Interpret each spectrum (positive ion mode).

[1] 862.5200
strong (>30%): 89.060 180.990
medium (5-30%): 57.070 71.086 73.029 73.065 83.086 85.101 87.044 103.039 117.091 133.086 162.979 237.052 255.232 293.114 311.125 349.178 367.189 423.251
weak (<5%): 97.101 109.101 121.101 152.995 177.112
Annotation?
Likely formula C20H39O7P ([2M+NH4]+, ion C40H82NO14P2+). Class: Organic phosphonic acids and derivatives. This ion alone may not settle the call. RT = 284 s.
Peak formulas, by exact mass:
  349.178: C16H30O6P+
  311.125: C12H24O7P+
  293.114: C12H22O6P+
  255.232: C16H31O2+
  237.052: C8H14O6P+
  180.990: C4H6O6P+
  162.979: C4H4O5P+
  152.995: C3H6O5P+
  133.086: C6H13O3+
  117.091: C6H13O2+
  103.039: C4H7O3+
  89.060: C4H9O2+
  87.044: C4H7O2+
  85.101: C6H13+
  83.086: C6H11+
  73.065: C4H9O+
  73.029: C3H5O2+
  71.086: C5H11+
  57.070: C4H9+

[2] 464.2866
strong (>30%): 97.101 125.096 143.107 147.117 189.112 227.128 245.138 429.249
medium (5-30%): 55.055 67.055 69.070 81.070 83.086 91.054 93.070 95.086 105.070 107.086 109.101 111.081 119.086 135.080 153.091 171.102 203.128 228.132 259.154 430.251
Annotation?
Likely formula C22H38O9 ([M+NH4]+, ion C22H42NO9+). RT = 209 s.
Ranked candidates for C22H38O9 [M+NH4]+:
  COC(=O)CCCCCCCC(=O)OCC(O)COC(=O)CCCCCCCC(=O)O (in silico): 0.05
  COC(=O)CCCCCCCC(=O)OC(CO)COC(=O)CCCCCCCC(=O)O (in silico): 0.04
  COC(=O)CCCCCCCC(=O)OCC(CO)OC(=O)CCCCCCCC(=O)O (in silico): 0.04
  other: 0.87
Peak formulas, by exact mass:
  429.249: C22H37O8+ (H2O + NH3 lost)
  259.154: C13H23O5+
  245.138: C12H21O5+
  227.128: C12H19O4+
  203.128: C10H19O4+
  189.112: C9H17O4+
  171.102: C9H15O3+
  153.091: C9H13O2+
  147.117: C11H15+
  143.107: C8H15O2+
  135.080: C9H11O+
  125.096: C8H13O+
  119.086: C9H11+
  111.081: C7H11O+
  109.101: C8H13+
  107.086: C8H11+
  105.070: C8H9+
  97.101: C7H13+
  95.086: C7H11+
  93.070: C7H9+
  91.054: C7H7+
  83.086: C6H11+
  81.070: C6H9+
  69.070: C5H9+
  67.055: C5H7+
  55.055: C4H7+

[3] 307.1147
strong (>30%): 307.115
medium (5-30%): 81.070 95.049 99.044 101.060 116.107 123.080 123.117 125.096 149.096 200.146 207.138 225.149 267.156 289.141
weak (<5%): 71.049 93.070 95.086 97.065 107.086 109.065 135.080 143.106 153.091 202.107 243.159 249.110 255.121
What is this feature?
Likely formula C14H20O6 ([M+Na]+, ion C14H20NaO6+). This ion alone may not settle the call. RT = 121 s.
Peak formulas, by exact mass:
  307.115: C14H20NaO6+ (precursor)
  249.110: C12H18NaO4+ (C2H2O2 lost)
  153.091: C9H13O2+
  149.096: C10H13O+
  143.106: C8H15O2+
  135.080: C9H11O+
  125.096: C8H13O+
  123.117: C9H15+
  123.080: C8H11O+
  109.065: C7H9O+
  107.086: C8H11+
  101.060: C5H9O2+
  99.044: C5H7O2+
  97.065: C6H9O+
  95.086: C7H11+
  95.049: C6H7O+
  93.070: C7H9+
  81.070: C6H9+
  71.049: C4H7O+

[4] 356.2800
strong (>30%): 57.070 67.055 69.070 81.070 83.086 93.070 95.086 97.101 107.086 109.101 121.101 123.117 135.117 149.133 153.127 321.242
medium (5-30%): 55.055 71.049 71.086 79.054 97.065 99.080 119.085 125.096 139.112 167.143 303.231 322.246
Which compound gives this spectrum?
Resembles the [M+NH4]+ spectrum of 14-hydroxy-14-(hydroxymethyl)-5,9-dimethyltetracyclo[11.2.1.0,.0,]hexadecane-5-carboxylic acid (CC1(C(=O)O)CCCC2(C)C3CCC4CC3(CCC12)CC4(O)CO, m/z 354.2639); the precursor differs by +H2. So [M+NH4]+ of C20H34O4. The scaffold is a hypothesis. RT = 248 s.
Peak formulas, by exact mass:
  149.133: C11H17+
  135.117: C10H15+
  125.096: C8H13O+
  123.117: C9H15+
  121.101: C9H13+
  119.085: C9H11+
  109.101: C8H13+
  107.086: C8H11+
  99.080: C6H11O+
  97.101: C7H13+
  97.065: C6H9O+
  95.086: C7H11+
  93.070: C7H9+
  83.086: C6H11+
  81.070: C6H9+
  79.054: C6H7+
  71.086: C5H11+
  71.049: C4H7O+
  69.070: C5H9+
  67.055: C5H7+
  57.070: C4H9+
  55.055: C4H7+

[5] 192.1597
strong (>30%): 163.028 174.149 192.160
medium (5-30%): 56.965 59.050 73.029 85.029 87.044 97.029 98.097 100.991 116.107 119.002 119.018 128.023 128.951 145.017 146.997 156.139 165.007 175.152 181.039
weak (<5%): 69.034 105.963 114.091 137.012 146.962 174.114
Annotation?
Likely formula C9H21NO3 ([M+H]+, ion C9H22NO3+). RT = 21 s.
Ranked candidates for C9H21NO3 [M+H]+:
  Triisopropanolamine, CC(O)CN(CC(C)O)CC(C)O: 0.25
  other: 0.75
Peak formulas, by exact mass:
  192.160: C9H22NO3+ (precursor)
  174.149: C9H20NO2+ (H2O lost)
  156.139: C9H18NO+ (2 H2O lost)
  116.107: C6H14NO+ (C3H8O2 lost)
  114.091: C6H12NO+ (C3H10O2 lost)
  98.097: C6H12N+ (C3H10O3 lost)
  87.044: C4H7O2+
  85.029: C4H5O2+
  73.029: C3H5O2+
  69.034: C4H5O+
  59.050: C3H7O+

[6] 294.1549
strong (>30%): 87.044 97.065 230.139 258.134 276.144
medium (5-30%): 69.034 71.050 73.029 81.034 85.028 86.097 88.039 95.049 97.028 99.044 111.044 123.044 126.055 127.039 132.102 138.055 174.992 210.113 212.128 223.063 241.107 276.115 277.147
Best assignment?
Likely formula C12H23NO7 ([M+H]+, ion C12H24NO7+). RT = 25 s.
Ranked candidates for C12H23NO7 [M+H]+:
  CC(C)CC(N)C(=O)OCC(=O)C(O)C(O)C(O)CO: 0.21
  other: 0.79
Peak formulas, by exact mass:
  276.144: C12H22NO6+ (H2O lost)
  258.134: C12H20NO5+ (2 H2O lost)
  241.107: C12H17O5+ (2 H2O + NH3 lost)
  230.139: C11H20NO4+ (CH2O2 + H2O lost)
  212.128: C11H18NO3+ (CH6O4 lost)
  210.113: C11H16NO3+ (CH8O4 lost)
  138.055: C7H8NO2+
  132.102: C6H14NO2+
  127.039: C6H7O3+
  126.055: C6H8NO2+
  123.044: C7H7O2+
  111.044: C6H7O2+
  99.044: C5H7O2+
  97.065: C6H9O+
  97.028: C5H5O2+
  95.049: C6H7O+
  88.039: C3H6NO2+
  87.044: C4H7O2+
  86.097: C5H12N+
  85.028: C4H5O2+
  81.034: C5H5O+
  73.029: C3H5O2+
  71.050: C4H7O+
  69.034: C4H5O+

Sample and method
Sample origin: Homo sapiens
Acquired on: Q Exactive
Sample metadata: method: C18 reverse phase, positive ESI, Q Exactive; material: arm skin swab; extract: ethanol-water (9:1); time: day 14
MassIVE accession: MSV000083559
